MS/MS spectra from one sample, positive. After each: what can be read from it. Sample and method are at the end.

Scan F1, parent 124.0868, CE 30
56.0495 (I=1.3) C3H6N+ (loss of C3H4N2), 80.0495 (I=1.4) C5H6N+ (loss of CH4N2), 83.0604 (I=13.4) C4H7N2+ (loss of C2H3N), 95.0604 (I=1.2) C5H7N2+ (loss of CH3N), 96.0444 (I=2.4), 96.0681 (I=0.8), 96.0807 (I=0.9), 97.0761 (I=2.5) C5H9N2+ (loss of HCN), 107.0604 (I=2.6) C6H7N2+ (loss of NH3), 124.0868 (I=100.0) C6H10N3+ precursor
-> Composition C6H10N3+; not identified further. May be an in-source fragment.

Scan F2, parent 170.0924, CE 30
83.0605 (I=7.1) C4H7N2+ (loss of C3H5NO2), 96.0683 (I=16.2), 97.0761 (I=4.9) C5H9N2+ (loss of C2H3NO2), 109.0760 (I=21.0) C6H9N2+ (loss of CH3NO2), 110.0713 (I=2.4), 124.0587 (I=2.9), 124.0869 (I=100.0) C6H10N3+ (loss of CH2O2), 125.0709 (I=2.8), 126.1025 (I=5.7) C6H12N3+ (loss of CO2), 170.0924 (I=80.0) C7H12N3O2+ precursor
-> Composition C7H12N3O2+; not identified further. May be an in-source fragment.

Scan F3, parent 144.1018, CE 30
70.0652 (I=6.4) C4H8N+ (loss of C3H6O2), 84.0445 (I=3.8) C4H6NO+ (loss of C3H8O), 84.0808 (I=25.0) C5H10N+ (loss of C2H4O2), 96.0444 (I=5.4) C5H6NO+ (loss of C2H8O), 97.0284 (I=24.3), 98.0600 (I=22.4) C5H8NO+ (loss of C2H6O), 98.0964 (I=9.1) C6H12N+ (loss of CH2O2), 126.0549 (I=3.5), 127.0864 (I=5.1), 144.1018 (I=100.0) C7H14NO2+ precursor
-> Composition C7H14NO2+; not identified further.

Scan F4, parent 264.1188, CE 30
73.0285 (I=1.9), 84.0808 (I=4.4) C5H10N+ (loss of C4H8N2O6), 90.0550 (I=15.3) C3H8NO2+ (loss of C6H10N2O4), 130.0860 (I=1.5), 132.0767 (I=100.0) C4H10N3O2+ (loss of C5H8O4), 226.8413 (I=1.2), 226.8489 (I=2.6), 226.8530 (I=2.0), 226.8571 (I=1.2), 264.1189 (I=87.4) C9H18N3O6+ precursor
-> Ion C9H18N3O6+, likely [M+H]+ of C9H17N3O6; structure open.
Chance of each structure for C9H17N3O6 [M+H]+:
- Creatine riboside, CN(CC(=O)O)C(N)=NC1OC(CO)C(O)C1O (50%)
- CN(CC(=O)OC1OCC(O)C(O)C1O)C(=N)N (in silico) (3%)
- none of these (47%)

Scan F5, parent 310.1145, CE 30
84.0809 (I=4.8) C5H10N+, 110.0713 (I=19.8) C5H8N3+, 165.0771 (I=9.5) C7H9N4O+ (loss of C5H7NO4), 189.0771 (I=13.2) C9H9N4O+ (loss of C3H7NO4), 190.0611 (I=27.2) C9H8N3O2+ (loss of C3H8N2O3), 193.0720 (I=6.7) C8H9N4O2+ (loss of C4H7NO3), 207.0876 (I=9.0) C9H11N4O2+ (loss of C3H5NO3), 217.0719 (I=11.1) C10H9N4O2+ (loss of C2H7NO3), 235.0825 (I=48.7) C10H11N4O3+ (loss of C2H5NO2), 310.1148 (I=100.0) C12H16N5O5+ precursor
-> Formula C12H15N5O5 ([M+H]+), rings plus double bonds: 8. No structure assigned.

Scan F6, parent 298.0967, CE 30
61.0107 (I=12.7) C2H5S+, 75.0264 (I=7.4) C3H7S+, 84.0808 (I=6.5), 97.0284 (I=5.5) C5H5O2+, 124.0869 (I=13.9), 136.0617 (I=100.0) C5H6N5+ (loss of C6H10O3S), 145.0318 (I=6.6) C6H9O2S+ (loss of C5H7N5O), 152.0817 (I=12.3), 253.1539 (I=21.9), 298.0970 (I=61.2) C11H16N5O3S+ precursor
-> C11H15N5O3S, [M+H]+: 5'-methylthioadenosine or an isomer (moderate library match). n1cn(C2OC(CSC)C(O)C2O)c2ncnc(N)c12. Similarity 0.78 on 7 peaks.

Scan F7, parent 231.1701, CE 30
70.0652 (I=23.3) C4H8N+ (loss of C7H15NO3), 84.0808 (I=100.0) C5H10N+ (loss of C6H13NO3), 88.0393 (I=20.7) C3H6NO2+ (loss of C8H17NO), 116.0705 (I=56.1) C5H10NO2+ (loss of C6H13NO), 130.0862 (I=42.0) C6H12NO2+ (loss of C5H11NO), 171.0764 (I=16.2), 185.1283 (I=10.6) C9H17N2O2+ (loss of C2H6O), 196.0604 (I=29.2), 213.0866 (I=11.4), 231.1701 (I=66.8) C11H23N2O3+ precursor
-> Composition C11H23N2O3+; not identified further. May be an in-source fragment.

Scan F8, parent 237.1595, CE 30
84.0808 (I=100.0) C5H10N+ (loss of C8H11NO2), 85.0649 (I=2.7), 86.0965 (I=1.9), 108.0807 (I=52.7) C7H10N+ (loss of C6H11NO2), 114.0773 (I=1.9), 130.0862 (I=28.4) C6H12NO2+ (loss of C7H9N), 132.9871 (I=2.1), 192.1382 (I=10.9) C12H18NO+ (loss of CH3NO), 226.8446 (I=1.8), 237.1597 (I=91.5) C13H21N2O2+ precursor
-> Composition C13H21N2O2+; not identified further.

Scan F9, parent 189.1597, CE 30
60.0809 (I=17.2) C3H10N+ (loss of C6H11NO2), 72.0809 (I=100.0) C4H10N+ (loss of C5H11NO2), 73.0843 (I=69.8), 84.0809 (I=71.6) C5H10N+ (loss of C4H11NO2), 100.0758 (I=71.6) C5H10NO+ (loss of C4H11NO), 101.0791 (I=72.1), 115.0946 (I=22.4), 130.0863 (I=39.9) C6H12NO2+ (loss of C3H9N), 172.1528 (I=47.3), 189.1605 (I=57.0) C9H21N2O2+ precursor
-> Composition C9H21N2O2+; not identified further.

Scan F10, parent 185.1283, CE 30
58.0652 (I=11.8) C3H8N+ (loss of C6H9NO2), 84.0809 (I=41.8) C5H10N+ (loss of C4H7NO2), 85.0649 (I=6.9) C5H9O+ (loss of C4H8N2O), 98.0783 (I=13.9), 107.0604 (I=5.9) C6H7N2+ (loss of C3H10O2), 121.0760 (I=8.5) C7H9N2+ (loss of C2H8O2), 126.0913 (I=17.2) C7H12NO+ (loss of C2H5NO), 149.0709 (I=14.1), 167.0815 (I=11.8), 185.1283 (I=100.0) C9H17N2O2+ precursor
-> Composition C9H17N2O2+; not identified further. This ion alone may not settle the call.

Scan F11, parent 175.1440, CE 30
70.0652 (I=7.8) C4H8N+ (loss of C4H11NO2), 72.0808 (I=100.0) C4H10N+ (loss of C4H9NO2), 84.0809 (I=23.7) C5H10N+ (loss of C3H9NO2), 87.0441 (I=10.4) C4H7O2+ (loss of C4H12N2), 112.0756 (I=5.8) C6H10NO+ (loss of C2H9NO), 130.0862 (I=13.3) C6H12NO2+ (loss of C2H7N), 140.1070 (I=17.4) C8H14NO+ (loss of H2O + NH3), 157.1335 (I=14.7) C8H17N2O+ (loss of H2O), 158.1176 (I=44.9) C8H16NO2+ (loss of NH3), 175.1440 (I=60.8) C8H19N2O2+ precursor
-> Ion C8H19N2O2+, likely [M+H]+ of C8H18N2O2; structure open.
Chance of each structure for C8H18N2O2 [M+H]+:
- 4-(4-aminobutylamino)butanoic acid, NCCCCNCCCC(=O)O (in silico) (10%)
- CC(O)CC(=O)NCCCCN (in silico) (6%)
- 5-amino-2-(propylamino)pentanoic acid, CCCNC(CCCN)C(=O)O (4%)
- 2-amino-5-(propylamino)pentanoic acid, CCCNCCCC(N)C(=O)O (4%)
- none of these (76%)

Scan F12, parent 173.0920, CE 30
70.0652 (I=62.4) C4H8N+ (loss of C3H5NO3), 82.0652 (I=7.7) C5H8N+ (loss of C2H5NO3), 84.0809 (I=98.2) C5H10N+ (loss of C2H3NO3), 98.0601 (I=9.9) C5H8NO+ (loss of C2H5NO2), 100.0757 (I=23.6) C5H10NO+ (loss of C2H3NO2), 110.0600 (I=10.1) C6H8NO+ (loss of CH5NO2), 127.0866 (I=100.0) C6H11N2O+ (loss of CH2O2), 128.0705 (I=8.6) C6H10NO2+ (loss of CH3NO), 129.1023 (I=16.5) C6H13N2O+ (loss of CO2), 173.0921 (I=60.0) C7H13N2O3+ precursor
-> Composition C7H13N2O3+; not identified further.

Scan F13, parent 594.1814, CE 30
66.0203 (I=5.2), 123.0439 (I=7.0) C7H7O2+, 161.0596 (I=7.8) C10H9O2+, 163.0389 (I=8.0) C9H7O3+, 189.0544 (I=6.6) C11H9O3+, 220.0966 (I=33.7) C12H14NO3+, 226.8533 (I=9.3), 266.1020 (I=87.7) C13H16NO5+, 418.1494 (I=27.9) C21H24NO8+ (loss of C6H8O6), 594.1813 (I=100.0) C27H32NO14+ precursor
-> Ion C27H32NO14+, likely [M+H]+ of C27H31NO14; structure open.

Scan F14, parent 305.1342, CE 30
81.0448 (I=6.7) C4H5N2+, 85.0284 (I=5.0) C4H5O2+, 95.0604 (I=7.0) C5H7N2+, 125.0709 (I=16.9) C6H9N2O+ (loss of C6H12O6), 143.0814 (I=100.0) C6H11N2O2+ (loss of C6H10O5), 176.0293 (I=5.9), 226.8443 (I=5.4), 244.0656 (I=4.8), 287.0846 (I=5.2), 305.1342 (I=37.2) C12H21N2O7+ precursor
-> Ion C12H21N2O7+, likely [M+H]+ of C12H20N2O7; structure open.

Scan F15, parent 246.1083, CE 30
72.0809 (I=8.7) C4H10N+ (loss of C5H6N2O5), 84.0809 (I=5.7) C5H10N+ (loss of C4H6N2O5), 86.0601 (I=100.0) C4H8NO+ (loss of C5H8N2O4), 100.0758 (I=5.3) C5H10NO+ (loss of C4H6N2O4), 143.0815 (I=50.3) C6H11N2O2+ (loss of C3H5NO3), 158.0812 (I=7.7) C7H12NO3+ (loss of C2H4N2O2), 171.0764 (I=49.4) C7H11N2O3+ (loss of C2H5NO2), 189.0870 (I=56.5) C7H13N2O4+ (loss of C2H3NO), 228.1126 (I=9.8), 246.1086 (I=50.0) C9H16N3O5+ precursor
-> Ion C9H16N3O5+, likely [M+H]+ of C9H15N3O5; structure open.
Chance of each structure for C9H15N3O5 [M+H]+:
- NCC(=O)N1CC(O)CC1C(=O)NCC(=O)O (in silico) (12%)
- NCC(=O)OC(=O)C1NCCC1OC(=O)CN (7%)
- none of these (81%)

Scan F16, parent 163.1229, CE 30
60.0445 (I=1.9), 70.0651 (I=1.6), 94.0652 (I=41.1) C6H8N+ (loss of C4H7N), 104.0423 (I=0.9), 120.0808 (I=14.0) C8H10N+ (loss of C2H5N), 132.0808 (I=1.2), 133.0885 (I=0.8), 134.0963 (I=2.8) C9H12N+ (loss of CH3N), 146.0966 (I=1.1), 163.1230 (I=100.0) C10H15N2+ precursor
-> Ion C10H15N2+, likely [M+H]+ of C10H14N2; structure open.

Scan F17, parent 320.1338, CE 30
58.0652 (I=10.8) C3H8N+, 59.0730 (I=2.8), 60.0809 (I=3.5) C3H10N+, 85.0285 (I=49.4) C4H5O2+, 141.0183 (I=4.5) C6H5O4+ (loss of C7H17NO4), 144.1019 (I=21.7) C7H14NO2+ (loss of C6H8O6), 203.1502 (I=2.9), 233.0743 (I=14.9), 302.1230 (I=3.4) C13H20NO7+ (loss of H2O), 320.1339 (I=100.0) C13H22NO8+ precursor
-> Composition C13H22NO8+; not identified further.

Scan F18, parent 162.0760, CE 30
60.0808 (I=25.1) C3H10N+ (loss of C3H2O4), 85.0285 (I=15.7) C4H5O2+ (loss of C2H7NO2), 85.0648 (I=24.6) C5H9O+ (loss of CH3NO3), 97.0285 (I=39.9) C5H5O2+ (loss of CH7NO2), 103.0390 (I=43.5) C4H7O3+ (loss of C2H5NO), 115.0389 (I=18.8) C5H7O3+ (loss of CH5NO), 116.1069 (I=25.4), 127.0389 (I=13.1) C6H7O3+ (loss of H2O + NH3), 144.0655 (I=41.2) C6H10NO3+ (loss of H2O), 162.0762 (I=100.0) C6H12NO4+ precursor
-> Composition C6H12NO4+; not identified further.

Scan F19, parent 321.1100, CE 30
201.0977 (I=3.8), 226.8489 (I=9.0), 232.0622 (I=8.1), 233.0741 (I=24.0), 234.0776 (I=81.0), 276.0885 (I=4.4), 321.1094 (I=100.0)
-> No confident match or formula.

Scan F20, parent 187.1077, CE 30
74.0237 (I=8.9), 82.0652 (I=33.4) C5H8N+ (loss of C3H7NO3), 99.0917 (I=9.8), 123.0916 (I=11.1), 128.0706 (I=32.8) C6H10NO2+ (loss of C2H5NO), 141.0658 (I=4.5) C6H9N2O2+ (loss of C2H6O), 141.1022 (I=56.7) C7H13N2O+ (loss of CH2O2), 142.0862 (I=6.2) C7H12NO2+ (loss of CH3NO), 170.0811 (I=21.8) C8H12NO3+ (loss of NH3), 187.1076 (I=100.0) C8H15N2O3+ precursor
-> Level 3: related to the [M+H]+ ion of a known compound, CC(C)C(NC(CC(N)=O)C(=O)O)C(=O)O, with -CH2O2 (-46.0055 Da). Ion C8H15N2O3+, neutral C8H14N2O3. Treat the relationship as a lead only. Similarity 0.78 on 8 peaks.

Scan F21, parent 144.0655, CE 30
70.0652 (I=14.7) C4H8N+ (loss of C2H2O3), 72.0444 (I=8.8) C3H6NO+ (loss of C3H4O2), 84.0445 (I=10.8) C4H6NO+ (loss of C2H4O2), 84.0809 (I=42.9), 96.0445 (I=20.7) C5H6NO+ (loss of CH4O2), 97.0284 (I=95.6) C5H5O2+ (loss of CH5NO), 98.0601 (I=48.0) C5H8NO+ (loss of CH2O2), 98.0965 (I=21.5), 126.0549 (I=12.2) C6H8NO2+ (loss of H2O), 144.0656 (I=100.0) C6H10NO3+ precursor
-> Composition C6H10NO3+; not identified further.

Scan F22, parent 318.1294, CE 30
84.0808 (I=45.4) C5H10N+, 86.0601 (I=84.5) C4H8NO+, 144.1019 (I=63.7) C7H14NO2+ (loss of C5H6N2O5), 158.0811 (I=40.9) C7H12NO3+ (loss of C5H8N2O4), 189.0869 (I=25.8) C7H13N2O4+ (loss of C5H7NO3), 197.0919 (I=35.6) C9H13N2O3+ (loss of C3H7NO4), 225.0868 (I=100.0) C10H13N2O4+ (loss of C2H7NO3), 229.1546 (I=23.9), 300.1190 (I=35.2) C12H18N3O6+ (loss of H2O), 318.1292 (I=22.3) C12H20N3O7+ precursor
-> Ion C12H20N3O7+, likely [M+H]+ of C12H19N3O7; structure open.
Chance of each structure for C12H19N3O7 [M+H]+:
- NC(CCC(=O)O)C(=O)N1CCC(O)C1C(=O)NCC(=O)O (in silico) (7%)
- NC(CCC(=O)O)C(=O)N1CC(O)CC1C(=O)NCC(=O)O (in silico) (6%)
- none of these (87%)

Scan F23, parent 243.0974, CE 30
68.0495 (I=4.6) C4H6N+ (loss of C6H9NO5), 70.0652 (I=4.0), 84.0445 (I=53.8) C4H6NO+ (loss of C6H9NO4), 86.0601 (I=34.1) C4H8NO+ (loss of C6H7NO4), 128.0818 (I=3.8), 132.0655 (I=100.0) C5H10NO3+ (loss of C5H5NO2), 197.0920 (I=4.4) C9H13N2O3+ (loss of CH2O2), 215.0813 (I=2.9), 225.0869 (I=6.5) C10H13N2O4+ (loss of H2O), 243.0974 (I=64.0) C10H15N2O5+ precursor
-> Composition C10H15N2O5+; not identified further.

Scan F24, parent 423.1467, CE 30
85.0285 (I=3.1) C4H5O2+, 202.0499 (I=3.1), 226.8400 (I=2.3), 226.8563 (I=2.7), 277.0894 (I=41.8) C9H18NaO8+ (loss of C6H10O4), 423.1470 (I=100.0) C15H28NaO12+ precursor
-> Ion C15H28NaO12+, likely [M+Na]+ of C15H28O12; structure open.
Chance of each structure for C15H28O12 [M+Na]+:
- CC1OC(OC2C(OCC(O)CO)OC(CO)C(O)C2O)C(O)C(O)C1O (7%)
- CC1OC(OC(CO)COC2OC(CO)C(O)C(O)C2O)C(O)C(O)C1O (6%)
- CC1OC(OC2C(O)C(CO)OC(OCC(O)CO)C2O)C(O)C(O)C1O (5%)
- 2-(D-glucopyranosyloxy)-3-hydroxypropyl L-fucopyranoside, CC1OC(OCC(CO)OC2OC(CO)C(O)C(O)C2O)C(O)C(O)C1O (4%)
- none of these (78%)

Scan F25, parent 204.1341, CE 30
57.0448 (I=6.3) C2H5N2+ (loss of C6H13NO3), 70.0652 (I=2.6) C4H8N+ (loss of C4H10N2O3), 71.0492 (I=16.1) C4H7O+ (loss of C4H11N3O2), 71.0604 (I=13.6) C3H7N2+ (loss of C5H11NO3), 88.0757 (I=2.7) C4H10NO+ (loss of C4H8N2O2), 117.0546 (I=3.8) C5H9O3+ (loss of C3H9N3), 134.0811 (I=12.4) C5H12NO3+ (loss of C3H6N2), 138.0549 (I=3.2), 158.1287 (I=24.1) C7H16N3O+ (loss of CH2O2), 204.1341 (I=100.0) C8H18N3O3+ precursor
-> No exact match. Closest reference: Symmetric dimethylarginine, CN=C(NC)NCCCC(N)C(=O)O ([M+H]+ 203.1503), shifted by +0.9840 (+O -HN). That gives C8H17N3O3 ([M+H]+). The formula is firmer than the structure.

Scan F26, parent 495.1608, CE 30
110.0712 (I=8.1), 182.0560 (I=10.4), 226.8492 (I=8.0), 229.0971 (I=15.8) C13H13N2O2+, 253.0970 (I=6.5) C15H13N2O2+, 257.0920 (I=8.8) C14H13N2O3+, 301.1183 (I=85.5) C16H17N2O4+ (loss of C6H10O7), 319.1288 (I=22.5) C16H19N2O5+ (loss of C6H8O6), 477.1503 (I=18.1) C22H25N2O10+ (loss of H2O), 495.1611 (I=100.0) C22H27N2O11+ precursor
-> Ion C22H27N2O11+, likely [M+H]+ of C22H26N2O11; structure open.

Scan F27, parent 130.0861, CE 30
56.0495 (I=1.1), 57.0699 (I=6.2) C4H9+ (loss of C2H3NO2), 74.0965 (I=7.5) C4H12N+ (loss of C2O2), 84.0445 (I=100.0) C4H6NO+ (loss of C2H6O), 84.0808 (I=9.7) C5H10N+ (loss of CH2O2), 85.0285 (I=4.1) C4H5O2+ (loss of C2H7N), 102.0550 (I=2.7), 130.0862 (I=12.3) C6H12NO2+ precursor
-> Composition C6H12NO2+; not identified further.

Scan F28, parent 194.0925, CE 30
83.0604 (I=3.0), 98.0599 (I=1.3), 109.0760 (I=6.6) C6H9N2+ (loss of C3H3NO2), 124.0868 (I=100.0) C6H10N3+ (loss of C3H2O2), 125.0903 (I=1.3), 135.0440 (I=3.2), 147.0996 (I=1.6), 148.0868 (I=4.3) C8H10N3+ (loss of CH2O2), 166.0974 (I=52.0) C8H12N3O+ (loss of CO), 194.0921 (I=20.2) C9H12N3O2+ precursor
-> Composition C9H12N3O2+; not identified further.

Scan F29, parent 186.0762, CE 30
56.0495 (I=13.5) C3H6N+ (loss of C5H6O4), 98.0601 (I=13.8) C5H8NO+ (loss of C3H4O3), 122.0600 (I=19.8) C7H8NO+ (loss of CH2O2 + H2O), 126.0549 (I=10.5) C6H8NO2+ (loss of C2H4O2), 138.0549 (I=13.8) C7H8NO2+ (loss of CH4O2), 140.0706 (I=11.3) C7H10NO2+ (loss of CH2O2), 144.0655 (I=27.6) C6H10NO3+ (loss of C2H2O), 150.0550 (I=10.1) C8H8NO2+ (loss of 2 H2O), 168.0655 (I=11.4) C8H10NO3+ (loss of H2O), 186.0762 (I=100.0) C8H12NO4+ precursor
-> Composition C8H12NO4+; not identified further.

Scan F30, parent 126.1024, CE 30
68.0495 (I=3.5), 84.0445 (I=1.1), 84.0809 (I=2.1), 84.9598 (I=8.6), 97.0760 (I=5.2) C5H9N2+ (loss of CH3N), 98.0601 (I=2.0), 102.9703 (I=1.9), 108.0444 (I=3.2), 109.0760 (I=100.0) C6H9N2+ (loss of NH3), 126.1024 (I=78.7) C6H12N3+ precursor
-> Composition C6H12N3+; not identified further. May be an in-source fragment.

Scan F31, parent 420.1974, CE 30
116.0705 (I=54.2) C5H10NO2+, 126.0549 (I=26.1) C6H8NO2+, 127.0122 (I=22.0), 144.0655 (I=17.0) C6H10NO3+, 181.0594 (I=25.9), 204.0866 (I=17.2) C8H14NO5+, 217.1181 (I=100.0) C9H17N2O4+, 226.8457 (I=20.6), 226.8537 (I=17.1), 420.1973 (I=17.3) C17H30N3O9+ precursor
-> Ion C17H30N3O9+, likely [M+H]+ of C17H29N3O9; structure open. Likely class: Organooxygen compounds.
Chance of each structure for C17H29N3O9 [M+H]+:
- CC(=O)NC1C(OC(C)C(N)C(=O)N2CCCC2C(=O)O)OC(CO)C(O)C1O (in silico) (20%)
- none of these (80%)

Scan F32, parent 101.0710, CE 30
56.0495 (I=8.2) C3H6N+ (loss of CH3NO), 84.0445 (I=100.0) C4H6NO+ (loss of NH3), 101.0709 (I=12.2) C4H9N2O+ precursor
-> Composition C4H9N2O+; not identified further.

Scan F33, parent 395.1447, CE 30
58.0652 (I=10.2) C3H8N+, 148.0394 (I=4.8) C8H6NO2+, 148.0756 (I=0.8), 162.0915 (I=1.7), 176.0706 (I=23.1) C10H10NO2+, 190.0863 (I=1.4), 219.1126 (I=56.0) C12H15N2O2+ (loss of C6H8O6), 226.8564 (I=0.8), 352.1021 (I=1.3), 395.1448 (I=100.0) C18H23N2O8+ precursor
-> Ion C18H23N2O8+, likely [M+H]+ of C18H22N2O8; structure open.

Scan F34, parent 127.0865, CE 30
56.0495 (I=19.0) C3H6N+ (loss of C3H5NO), 81.0448 (I=20.9) C4H5N2+ (loss of C2H6O), 82.0652 (I=17.8) C5H8N+ (loss of CH3NO), 84.0445 (I=10.0) C4H6NO+ (loss of C2H5N), 84.0808 (I=100.0) C5H10N+ (loss of HNCO), 98.0601 (I=11.8) C5H8NO+ (loss of CH3N), 100.0757 (I=29.1) C5H10NO+ (loss of HCN), 110.0600 (I=14.8) C6H8NO+ (loss of NH3), 110.0793 (I=43.9), 127.0865 (I=82.1) C6H11N2O+ precursor
-> Composition C6H11N2O+; not identified further.

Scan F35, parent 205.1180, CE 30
74.0237 (I=23.9) C2H4NO2+ (loss of C6H13NO2), 82.0652 (I=41.4) C5H8N+ (loss of C3H9NO4), 90.0550 (I=25.5) C3H8NO2+ (loss of C5H9NO2), 128.0706 (I=45.6) C6H10NO2+ (loss of C2H7NO2), 141.1022 (I=58.3) C7H13N2O+ (loss of CH2O2 + H2O), 142.0861 (I=23.4) C7H12NO2+ (loss of CH5NO2), 159.0763 (I=24.6) C6H11N2O3+ (loss of C2H6O), 170.0812 (I=21.6) C8H12NO3+ (loss of H2O + NH3), 187.1076 (I=100.0) C8H15N2O3+ (loss of H2O), 205.1183 (I=21.9) C8H17N2O4+ precursor
-> Ion C8H17N2O4+, likely [M+H]+ of C8H16N2O4; structure open. Likely class: Carboxylic acids and derivatives.
Chance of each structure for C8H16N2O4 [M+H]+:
- N6-Acetyl-5S-hydroxy-lysine, CC(=O)NCC(O)CCC(N)C(=O)O (33%)
- none of these (67%)

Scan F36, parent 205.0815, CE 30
70.0288 (I=53.0) C3H4NO+ (loss of C4H9NO4), 71.0492 (I=19.9) C4H7O+ (loss of C3H6N2O4), 71.0604 (I=15.6) C3H7N2+ (loss of C4H6O5), 72.0526 (I=19.5), 74.0237 (I=53.4) C2H4NO2+ (loss of C5H9NO3), 90.0550 (I=92.4) C3H8NO2+ (loss of C4H5NO3), 159.0764 (I=85.8) C6H11N2O3+ (loss of CH2O2), 159.1322 (I=40.5), 160.0757 (I=22.4), 205.0819 (I=100.0) C7H13N2O5+ precursor
-> Ion C7H13N2O5+, likely [M+H]+ of C7H12N2O5; structure open.

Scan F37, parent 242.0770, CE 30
95.0604 (I=4.8) C5H7N2+ (loss of C4H5NO5), 110.0712 (I=100.0) C5H8N3+ (loss of C4H4O5), 152.0818 (I=23.5) C7H10N3O+ (loss of C2H2O4), 156.0767 (I=31.7) C6H10N3O2+ (loss of C3H2O3), 178.0610 (I=3.4) C8H8N3O2+ (loss of CH2O2 + H2O), 180.0767 (I=5.7) C8H10N3O2+ (loss of CH2O3), 182.0560 (I=3.3), 198.0872 (I=15.2) C8H12N3O3+ (loss of CO2), 224.0664 (I=11.4) C9H10N3O4+ (loss of H2O), 242.0771 (I=37.0) C9H12N3O5+ precursor
-> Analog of N-Acetylhistidine (CC(=O)NC(Cc1cnc[nH]1)C(=O)O); mass difference +43.9898, +CO2. Likely C9H11N3O5, observed as [M+H]+. Likely change: a carboxyl group added. The scaffold is a hypothesis. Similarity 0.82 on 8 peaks.

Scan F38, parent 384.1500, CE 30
84.0445 (I=32.9) C4H6NO+, 110.0713 (I=47.9), 126.0550 (I=71.4) C6H8NO2+, 138.0550 (I=100.0) C7H8NO2+, 156.0770 (I=42.7), 168.0655 (I=32.7) C8H10NO3+, 204.0867 (I=79.2) C8H14NO5+ (loss of C6H12O6), 222.0969 (I=30.3) C8H16NO6+ (loss of C6H10O5), 226.8447 (I=50.1), 384.1532 (I=27.0) C14H26NO11+ precursor
-> Glycan Lacto-N-biose, CC(=O)NC1C(O)OC(CO)C(O)C1OC1OC(CO)C(O)C(O)C1O or a close isomer (C14H25NO11, [M+H]+).
Chance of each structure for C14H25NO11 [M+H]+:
- Gal.beta.1-4GlcNAc, CC(=O)NC1C(O)OC(CO)C(OC2OC(CO)C(O)C(O)C2O)C1O (15%)
- Glycan Lacto-N-biose, CC(=O)NC1C(O)OC(CO)C(O)C1OC1OC(CO)C(O)C(O)C1O (14%)
- beta-Galp-(1->6)-GlcNAcp, CC(=O)NC1C(O)OC(COC2OC(CO)C(O)C(O)C2O)C(O)C1O (11%)
- CC(=O)NC1C(O)OC(CO)C(OC2(CO)OC(CO)C(O)C2O)C1O (3%)
- beta-Galf-(1->4)-GlcpNAc, CC(=O)NC1C(O)OC(CO)C(OC2OC(C(O)CO)C(O)C2O)C1O (3%)
- none of these (54%)
